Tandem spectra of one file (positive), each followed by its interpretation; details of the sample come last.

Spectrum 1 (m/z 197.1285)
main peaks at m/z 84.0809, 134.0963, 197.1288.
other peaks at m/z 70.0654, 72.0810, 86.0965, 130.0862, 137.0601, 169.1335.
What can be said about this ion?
Composition C10H17N2O2+; not identified further. Likely class: Carboxylic acids and derivatives. Estimated probability 1.00. RT 1.4 min.
Peaks:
70.0654: C4H8N+
72.0810: C4H10N+
84.0809: C5H10N+
86.0965: C5H12N+
130.0862: C6H12NO2+ loss of C4H5N
134.0963: C9H12N+ loss of CH5NO2
137.0601: C8H9O2+ loss of C2H8N2
169.1335: C9H17N2O+ loss of CO
197.1288: C10H17N2O2+ precursor

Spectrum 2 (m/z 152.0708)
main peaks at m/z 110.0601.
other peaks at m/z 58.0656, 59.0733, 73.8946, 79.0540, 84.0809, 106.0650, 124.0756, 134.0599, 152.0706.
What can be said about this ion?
Composition C8H10NO2+; not identified further. Estimated probability 1.00. RT 1.4 min.
Peaks:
110.0601: C6H8NO+ loss of C2H2O
134.0599: C8H8NO+ loss of H2O
152.0706: C8H10NO2+ precursor

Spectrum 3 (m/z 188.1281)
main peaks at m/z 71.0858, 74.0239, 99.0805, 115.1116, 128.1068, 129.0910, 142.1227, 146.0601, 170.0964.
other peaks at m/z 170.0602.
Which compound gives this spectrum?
C9H18NO3+; most likely C9H17NO3 as [M+H]+. No structure assigned. Likely class: Carboxylic acids and derivatives. Estimated probability 0.95. RT 1.5 min.
Peaks:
71.0858: C5H11+
74.0239: C2H4NO2+
99.0805: C6H11O+ loss of C3H7NO2
115.1116: C7H15O+ loss of C2H3NO2
128.1068: C7H14NO+ loss of C2H4O2
129.0910: C7H13O2+ loss of C2H5NO
142.1227: C8H16NO+ loss of CH2O2
Candidates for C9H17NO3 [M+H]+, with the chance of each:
0.45 2-amino-4-oxononanoic acid, CCCCCC(=O)CC(N)C(=O)O
0.55 not listed

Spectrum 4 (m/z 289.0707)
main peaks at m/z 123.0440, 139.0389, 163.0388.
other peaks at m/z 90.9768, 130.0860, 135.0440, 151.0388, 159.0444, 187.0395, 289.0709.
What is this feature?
C15H13O6+; most likely C15H12O6 as [M+H]+. No structure assigned. Estimated probability 0.96. RT 1.6 min.
Peaks:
123.0440: C7H7O2+
135.0440: C8H7O2+
139.0389: C7H7O3+
151.0388: C8H7O3+
159.0444: C10H7O2+
163.0388: C9H7O3+
187.0395: C11H7O3+
289.0709: C15H13O6+ precursor
Candidates, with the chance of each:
0.11 O=C1Cc2c(O)cc(O)cc2OC1c1ccc(O)c(O)c1 as [M+H]+
0.06 Leucocyanidin, Oc1cc(O)c2c(c1)OC(c1ccc(O)c(O)c1)C(O)C2O as [M+H-H2O]+
0.83 not listed

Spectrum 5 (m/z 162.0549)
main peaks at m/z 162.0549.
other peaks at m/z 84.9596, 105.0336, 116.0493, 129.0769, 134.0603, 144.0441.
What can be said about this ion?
Composition C9H8NO2+; not identified further. Estimated probability 1.00. RT 1.6 min.
Peaks:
105.0336: C7H5O+ loss of C2H3NO
116.0493: C8H6N+ loss of CH2O2
134.0603: C8H8NO+ loss of CO
144.0441: C9H6NO+ loss of H2O
162.0549: C9H8NO2+ precursor

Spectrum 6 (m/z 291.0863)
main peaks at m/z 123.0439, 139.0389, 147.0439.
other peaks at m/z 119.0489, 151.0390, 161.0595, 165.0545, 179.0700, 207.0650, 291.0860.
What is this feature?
Putatively epicatechin (C15H14O6, [M+H]+): Oc1cc(O)c2c(c1)OC(c1ccc(O)c(O)c1)C(O)C2 The spectrum does not separate it from 3`,4,4`,5,7-Pentahydroxyflavan (Oc1cc(O)c2c(c1)OC(c1ccc(O)c(O)c1)CC2O). (Phenylpropanoids and polyketides > Flavonoids). RT 1.6 min.
Peaks:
119.0489: C8H7O+
123.0439: C7H7O2+
139.0389: C7H7O3+
147.0439: C9H7O2+
151.0390: C8H7O3+
161.0595: C10H9O2+
165.0545: C9H9O3+
179.0700: C10H11O3+
207.0650: C11H11O4+ loss of C4H4O2
291.0860: C15H15O6+ precursor

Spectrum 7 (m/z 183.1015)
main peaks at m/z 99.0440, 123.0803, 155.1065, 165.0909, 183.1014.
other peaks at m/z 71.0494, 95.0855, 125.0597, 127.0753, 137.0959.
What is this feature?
C10H15O3+; most likely C10H14O3 as [M+H]+. No structure assigned. Estimated probability 0.82. RT 1.6 min.
Peaks:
71.0494: C4H7O+
95.0855: C7H11+ loss of C3H4O3
99.0440: C5H7O2+ loss of C5H8O
123.0803: C8H11O+ loss of C2H4O2
125.0597: C7H9O2+ loss of C3H6O
127.0753: C7H11O2+ loss of C3H4O
137.0959: C9H13O+ loss of CH2O2
155.1065: C9H15O2+ loss of CO
165.0909: C10H13O2+ loss of H2O
183.1014: C10H15O3+ precursor

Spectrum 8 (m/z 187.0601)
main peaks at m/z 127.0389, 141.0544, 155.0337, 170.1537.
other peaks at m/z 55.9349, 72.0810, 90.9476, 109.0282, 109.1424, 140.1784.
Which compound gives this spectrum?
C8H11O5+; most likely C8H10O5 as [M+H]+. No structure assigned. Estimated probability 0.94. RT 1.7 min.
Peaks:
109.0282: C6H5O2+ loss of C2H6O3
127.0389: C6H7O3+ loss of C2H4O2
141.0544: C7H9O3+ loss of CH2O2
155.0337: C7H7O4+ loss of CH4O
Candidates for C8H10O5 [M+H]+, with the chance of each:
0.08 5,6-dimethoxybenzene-1,2,4-triol, COc1c(O)cc(O)c(O)c1OC
0.07 3,6-dimethoxybenzene-1,2,4-triol, COc1cc(O)c(OC)c(O)c1O (in silico)
0.04 2,4-dimethoxybenzene-1,3,5-triol, COc1c(O)cc(O)c(OC)c1O
0.04 4R-Talactone B, COC(=O)CC1=C(O)C(=O)OC1C
0.77 not listed

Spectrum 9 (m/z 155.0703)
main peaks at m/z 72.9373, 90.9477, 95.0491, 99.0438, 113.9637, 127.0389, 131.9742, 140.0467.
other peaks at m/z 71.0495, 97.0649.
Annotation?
Composition C8H11O3+; not identified further. May be an in-source fragment. Estimated probability 1.00. RT 1.7 min.
Peaks:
71.0495: C4H7O+ loss of C4H4O2
95.0491: C6H7O+ loss of C2H4O2
97.0649: C6H9O+ loss of C2H2O2
99.0438: C5H7O2+ loss of C3H4O
127.0389: C6H7O3+ loss of C2H4
140.0467: C7H8O3+•

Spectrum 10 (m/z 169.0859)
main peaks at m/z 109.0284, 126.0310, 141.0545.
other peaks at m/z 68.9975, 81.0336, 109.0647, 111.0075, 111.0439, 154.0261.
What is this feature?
C9H13O3+; most likely C9H12O3 as [M+H]+. No structure assigned. Estimated probability 0.83. RT 1.7 min.
Peaks:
81.0336: C5H5O+ loss of C4H8O2
109.0284: C6H5O2+ loss of C3H8O
111.0075: C5H3O3+ loss of C4H10
126.0310: C6H6O3+•
141.0545: C7H9O3+ loss of C2H4

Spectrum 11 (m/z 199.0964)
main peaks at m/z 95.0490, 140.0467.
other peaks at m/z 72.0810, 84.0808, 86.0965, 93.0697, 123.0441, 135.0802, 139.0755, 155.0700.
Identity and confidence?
Level 4: C10H14O4 | [M+H]+. RT 1.7 min.
Peaks:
93.0697: C7H9+
95.0490: C6H7O+
123.0441: C7H7O2+ loss of C3H8O2
135.0802: C9H11O+ loss of CH2O2 + H2O
139.0755: C8H11O2+ loss of C2H4O2
140.0467: C7H8O3+•
155.0700: C8H11O3+ loss of C2H4O

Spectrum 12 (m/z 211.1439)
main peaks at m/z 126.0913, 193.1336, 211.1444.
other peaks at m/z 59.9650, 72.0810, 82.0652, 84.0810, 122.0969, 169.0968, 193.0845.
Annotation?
C11H19N2O2+; most likely C11H18N2O2 as [M+H]+. No structure assigned. Estimated probability 0.75. RT 1.7 min.
Peaks:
72.0810: C4H10N+
82.0652: C5H8N+
84.0810: C5H10N+
122.0969: C8H12N+ loss of C3H7NO2
126.0913: C7H12NO+ loss of C4H7NO
169.0968: C8H13N2O2+ loss of C3H6
193.1336: C11H17N2O+ loss of H2O
211.1444: C11H19N2O2+ precursor

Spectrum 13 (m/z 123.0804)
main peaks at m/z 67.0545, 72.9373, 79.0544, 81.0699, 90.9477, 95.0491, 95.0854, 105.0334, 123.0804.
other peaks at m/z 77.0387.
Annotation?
Composition C8H11O+; not identified further. Estimated probability 1.00. RT 1.7 min.
Peaks:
67.0545: C5H7+ loss of C3H4O
77.0387: C6H5+ loss of C2H6O
79.0544: C6H7+ loss of C2H4O
81.0699: C6H9+ loss of C2H2O
95.0491: C6H7O+ loss of C2H4
95.0854: C7H11+ loss of CO
123.0804: C8H11O+ precursor

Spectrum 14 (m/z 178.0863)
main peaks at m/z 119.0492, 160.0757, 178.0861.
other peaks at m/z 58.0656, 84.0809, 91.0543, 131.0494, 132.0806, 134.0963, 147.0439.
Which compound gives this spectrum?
Composition C10H12NO2+; not identified further. Estimated probability 0.99. RT 1.7 min.
Peaks:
58.0656: C3H8N+
91.0543: C7H7+ loss of C3H5NO2
119.0492: C8H7O+ loss of C2H5NO
131.0494: C9H7O+ loss of CH5NO
132.0806: C9H10N+ loss of CH2O2
134.0963: C9H12N+ loss of CO2
147.0439: C9H7O2+ loss of CH5N
160.0757: C10H10NO+ loss of H2O
178.0861: C10H12NO2+ precursor

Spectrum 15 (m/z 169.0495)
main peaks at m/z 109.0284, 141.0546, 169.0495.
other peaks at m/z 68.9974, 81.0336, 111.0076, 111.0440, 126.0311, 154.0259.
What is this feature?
C8H9O4+; most likely C8H8O4 as [M+H]+. No structure assigned. Estimated probability 0.84. RT 1.8 min.
Peaks:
81.0336: C5H5O+ loss of C3H4O3
109.0284: C6H5O2+ loss of C2H4O2
111.0076: C5H3O3+ loss of C3H6O
126.0311: C6H6O3+•
141.0546: C7H9O3+ loss of CO
169.0495: C8H9O4+ precursor
Candidates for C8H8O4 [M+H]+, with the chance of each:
0.30 2,6-Dimethoxyquinone, COC1=CC(=O)C=C(OC)C1=O
0.17 2,5-Dimethoxy-1,4-benzoquinone, COC1=CC(=O)C(OC)=CC1=O
0.09 4,5-dimethoxycyclohexa-3,5-diene-1,2-dione, COC1=CC(=O)C(=O)C=C1OC
0.05 3,5-dimethoxycyclohexa-3,5-diene-1,2-dione, COC1=CC(=O)C(=O)C(OC)=C1
0.39 not listed

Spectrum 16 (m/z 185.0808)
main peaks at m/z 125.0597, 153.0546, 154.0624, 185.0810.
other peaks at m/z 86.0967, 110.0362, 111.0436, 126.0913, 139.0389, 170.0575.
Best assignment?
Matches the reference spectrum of 3,4,5-Trimethoxyphenol. Formula C9H12O4, ion [M+H]+, structure COc1cc(O)cc(OC)c1OC. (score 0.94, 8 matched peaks). RT 1.8 min.
Peaks:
111.0436: C6H7O2+ loss of C3H6O2
125.0597: C7H9O2+ loss of C2H4O2
139.0389: C7H7O3+ loss of C2H6O
153.0546: C8H9O3+ loss of CH4O
154.0624: C8H10O3+•
185.0810: C9H13O4+ precursor

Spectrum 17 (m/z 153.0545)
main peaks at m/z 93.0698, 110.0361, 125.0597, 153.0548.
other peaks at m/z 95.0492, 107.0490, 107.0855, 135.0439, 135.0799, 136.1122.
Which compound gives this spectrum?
Composition C8H9O3+; not identified further. May be an in-source fragment. Estimated probability 1.00. RT 1.8 min.
Peaks:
95.0492: C6H7O+ loss of C2H2O2
107.0490: C7H7O+ loss of CH2O2
110.0361: C6H6O2+•
125.0597: C7H9O2+ loss of CO
135.0439: C8H7O2+ loss of H2O
153.0548: C8H9O3+ precursor

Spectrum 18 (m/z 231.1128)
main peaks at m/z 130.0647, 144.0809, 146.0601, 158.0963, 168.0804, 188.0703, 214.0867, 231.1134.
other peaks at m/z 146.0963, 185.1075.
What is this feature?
[M+H]+ of C13H14N2O2. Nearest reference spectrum Tetrahydroharman-3-carboxylic acid, CC1NC(C(=O)O)Cc2c1[nH]c1ccccc21; the fit is partial, so an isomer is as likely. (Alkaloids and derivatives / Harmala alkaloids). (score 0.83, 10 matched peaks). RT 1.8 min.
Peaks:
130.0647: C9H8N+
144.0809: C10H10N+ loss of C3H5NO2
146.0601: C9H8NO+ loss of C4H7NO
158.0963: C11H12N+ loss of C2H3NO2
168.0804: C12H10N+ loss of CH5NO2
185.1075: C12H13N2+ loss of CH2O2
188.0703: C11H10NO2+ loss of C2H5N
214.0867: C13H12NO2+ loss of NH3
231.1134: C13H15N2O2+ precursor

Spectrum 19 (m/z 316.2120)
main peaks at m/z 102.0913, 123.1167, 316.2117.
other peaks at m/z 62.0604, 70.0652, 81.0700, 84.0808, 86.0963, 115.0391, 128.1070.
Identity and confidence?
C16H30NO5+; most likely C16H29NO5 as [M+H]+. No structure assigned. Likely class: Fatty Acyls. Estimated probability 0.97. RT 1.9 min.
Peaks:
62.0604: C2H8NO+
81.0700: C6H9+
84.0808: C5H10N+
102.0913: C5H12NO+
115.0391: C5H7O3+
123.1167: C9H15+
316.2117: C16H30NO5+ precursor
Candidates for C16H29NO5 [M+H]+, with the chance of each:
0.10 COC(=O)CCC(=O)OCCN1C(C)(C)CC(O)CC1(C)C
0.04 CC1(C)CC(OC(=O)CCCC(=O)O)CC(C)(C)N1CCO (in silico)
0.04 COC(=O)CCC(=O)OC1CC(C)(C)N(CCO)C(C)(C)C1 (in silico)
0.82 not listed

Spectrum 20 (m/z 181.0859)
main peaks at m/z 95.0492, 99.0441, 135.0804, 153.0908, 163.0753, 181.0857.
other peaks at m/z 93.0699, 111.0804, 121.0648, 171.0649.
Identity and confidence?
Composition C10H13O3+; not identified further. Estimated probability 1.00. RT 2.0 min.
Peaks:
93.0699: C7H9+ loss of C3H4O3
95.0492: C6H7O+ loss of C4H6O2
99.0441: C5H7O2+ loss of C5H6O
111.0804: C7H11O+ loss of C3H2O2
121.0648: C8H9O+ loss of C2H4O2
135.0804: C9H11O+ loss of CH2O2
153.0908: C9H13O2+ loss of CO
163.0753: C10H11O2+ loss of H2O
181.0857: C10H13O3+ precursor

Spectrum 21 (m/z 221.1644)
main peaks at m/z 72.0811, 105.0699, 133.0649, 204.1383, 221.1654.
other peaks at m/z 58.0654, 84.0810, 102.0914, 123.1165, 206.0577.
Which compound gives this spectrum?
C13H21N2O+; most likely C13H20N2O as [M+H]+. No structure assigned. Estimated probability 0.97. RT 2.0 min.
Peaks:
58.0654: C3H8N+
72.0811: C4H10N+
84.0810: C5H10N+
102.0914: C5H12NO+
105.0699: C8H9+
123.1165: C9H15+ loss of C4H6N2O
133.0649: C9H9O+ loss of C4H12N2
204.1383: C13H18NO+ loss of NH3
221.1654: C13H21N2O+ precursor

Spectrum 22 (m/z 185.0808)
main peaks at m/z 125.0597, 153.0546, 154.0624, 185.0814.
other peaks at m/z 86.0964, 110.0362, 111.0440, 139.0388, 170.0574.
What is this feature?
Putatively 3,4,5-Trimethoxyphenol (C9H12O4, [M+H]+): COc1cc(O)cc(OC)c1OC. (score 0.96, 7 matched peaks). RT 2.1 min.
Peaks:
111.0440: C6H7O2+ loss of C3H6O2
125.0597: C7H9O2+ loss of C2H4O2
139.0388: C7H7O3+ loss of C2H6O
153.0546: C8H9O3+ loss of CH4O
154.0624: C8H10O3+•
185.0814: C9H13O4+ precursor

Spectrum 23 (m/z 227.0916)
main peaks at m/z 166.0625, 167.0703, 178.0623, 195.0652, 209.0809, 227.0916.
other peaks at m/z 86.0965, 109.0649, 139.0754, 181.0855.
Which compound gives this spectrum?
Ion C11H15O5+; neutral C11H14O5, RDBE 5; structure open. RT 2.2 min.
Peaks:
109.0649: C7H9O+
139.0754: C8H11O2+ loss of C3H4O3
166.0625: C9H10O3+•
167.0703: C9H11O3+ loss of C2H4O2
178.0623: C10H10O3+•
181.0855: C10H13O3+ loss of CH2O2
195.0652: C10H11O4+ loss of CH4O
209.0809: C11H13O4+ loss of H2O
227.0916: C11H15O5+ precursor

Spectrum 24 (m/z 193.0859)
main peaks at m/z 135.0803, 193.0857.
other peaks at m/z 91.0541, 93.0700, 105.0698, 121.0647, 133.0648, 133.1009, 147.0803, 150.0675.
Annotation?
Composition C11H13O3+; not identified further. Estimated probability 1.00. RT 2.2 min.
Peaks:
91.0541: C7H7+
93.0700: C7H9+
105.0698: C8H9+ loss of C3H4O3
121.0647: C8H9O+ loss of C3H4O2
133.0648: C9H9O+ loss of C2H4O2
135.0803: C9H11O+ loss of C2H2O2
147.0803: C10H11O+ loss of CH2O2
150.0675: C9H10O2+•
193.0857: C11H13O3+ precursor

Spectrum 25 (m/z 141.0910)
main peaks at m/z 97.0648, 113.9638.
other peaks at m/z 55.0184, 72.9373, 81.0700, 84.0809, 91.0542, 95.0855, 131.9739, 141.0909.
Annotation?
Composition C8H13O2+; not identified further. Estimated probability 1.00. RT 2.2 min.
Peaks:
55.0184: C3H3O+ loss of C5H10O
81.0700: C6H9+ loss of C2H4O2
91.0542: C7H7+ loss of CH6O2
95.0855: C7H11+ loss of CH2O2
97.0648: C6H9O+ loss of C2H4O
141.0909: C8H13O2+ precursor
Candidates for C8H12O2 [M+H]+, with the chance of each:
0.23 ethenyl hex-2-enoate, C=COC(=O)C=CCCC
0.07 6-ethenoxyhex-1-en-3-one, C=COCCCC(=O)C=C
0.05 CCCC=CC(=O)CC=O (in silico)
0.04 5-oxooct-6-enal, CC=CC(=O)CCCC=O
0.04 ethenyl 4-methylpent-2-enoate, C=COC(=O)C=CC(C)C
0.57 not listed

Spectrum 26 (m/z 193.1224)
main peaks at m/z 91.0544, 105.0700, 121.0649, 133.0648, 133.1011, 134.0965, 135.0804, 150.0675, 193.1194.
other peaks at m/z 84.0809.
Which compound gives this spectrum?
Formula only (level 4): ion C12H17O2+; adduct uncertain. RT 2.2 min.
Peaks:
91.0544: C7H7+
105.0700: C8H9+ loss of C4H8O2
121.0649: C8H9O+ loss of C4H8O
133.0648: C9H9O+ loss of C3H8O
133.1011: C10H13+ loss of C2H4O2
135.0804: C9H11O+ loss of C3H6O
150.0675: C9H10O2+•

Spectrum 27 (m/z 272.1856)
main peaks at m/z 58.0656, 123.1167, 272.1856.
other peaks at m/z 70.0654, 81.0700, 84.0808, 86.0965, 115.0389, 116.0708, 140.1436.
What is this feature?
C14H26NO4+; most likely C14H25NO4 as [M+H]+. No structure assigned. Estimated probability 0.96. RT 2.2 min.
Peaks:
58.0656: C3H8N+
70.0654: C4H8N+
81.0700: C6H9+
84.0808: C5H10N+
86.0965: C5H12N+
115.0389: C5H7O3+
123.1167: C9H15+
140.1436: C9H18N+
272.1856: C14H26NO4+ precursor
Candidates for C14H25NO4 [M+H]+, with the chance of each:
0.25 COC(=O)CCC(=O)OC1CC(C)(C)NC(C)(C)C1
0.23 CC1(C)CC(OC(=O)CCCC(=O)O)CC(C)(C)N1
0.04 CC(CC(=O)OC1CC(C)(C)NC(C)(C)C1)C(=O)O
0.48 not listed

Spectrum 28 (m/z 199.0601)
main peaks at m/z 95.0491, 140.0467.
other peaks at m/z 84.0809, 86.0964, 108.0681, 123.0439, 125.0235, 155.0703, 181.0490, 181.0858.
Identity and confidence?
[M+H]+, C9H10O5, COc1cc(C(=O)O)cc(OC)c1O, Syringic acid [level 2]. Class: Benzenoids / Benzene and substituted derivatives. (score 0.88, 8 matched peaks). RT 2.2 min.
Peaks:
95.0491: C6H7O+
123.0439: C7H7O2+ loss of C2H4O3
125.0235: C6H5O3+ loss of C3H6O2
140.0467: C7H8O3+•
155.0703: C8H11O3+ loss of CO2
181.0490: C9H9O4+ loss of H2O

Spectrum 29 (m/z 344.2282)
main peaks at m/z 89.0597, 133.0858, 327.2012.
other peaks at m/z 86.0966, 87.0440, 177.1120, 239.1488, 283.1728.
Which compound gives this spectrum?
[M+NH4]+ of C14H30O8: heptaethylene glycol, OCCOCCOCCOCCOCCOCCOCCO. Likely class: Organooxygen compounds. Estimated probability 0.96. RT 2.3 min.
Peaks:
89.0597: C4H9O2+ from *CCOCCO
133.0858: C6H13O3+ from *CCOCCOCCO
177.1120: C8H17O4+ from *CCOCCOCCOCCO
327.2012: C14H31O8+ loss of NH3
Candidates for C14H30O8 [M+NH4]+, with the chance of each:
0.96 heptaethylene glycol, OCCOCCOCCOCCOCCOCCOCCO
0.04 not listed

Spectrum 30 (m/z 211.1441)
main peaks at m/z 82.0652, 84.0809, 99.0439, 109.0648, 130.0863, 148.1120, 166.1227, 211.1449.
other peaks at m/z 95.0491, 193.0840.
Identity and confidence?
Composition C11H19N2O2+; not identified further. Estimated probability 0.98. RT 2.4 min.
Peaks:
82.0652: C5H8N+
84.0809: C5H10N+
95.0491: C6H7O+
99.0439: C5H7O2+
109.0648: C7H9O+
130.0863: C6H12NO2+ loss of C5H7N
148.1120: C10H14N+ loss of CH5NO2
166.1227: C10H16NO+ loss of CH3NO
211.1449: C11H19N2O2+ precursor

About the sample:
Source given for the study: environmental samples
Mass spectrometer: Q Exactive
Method: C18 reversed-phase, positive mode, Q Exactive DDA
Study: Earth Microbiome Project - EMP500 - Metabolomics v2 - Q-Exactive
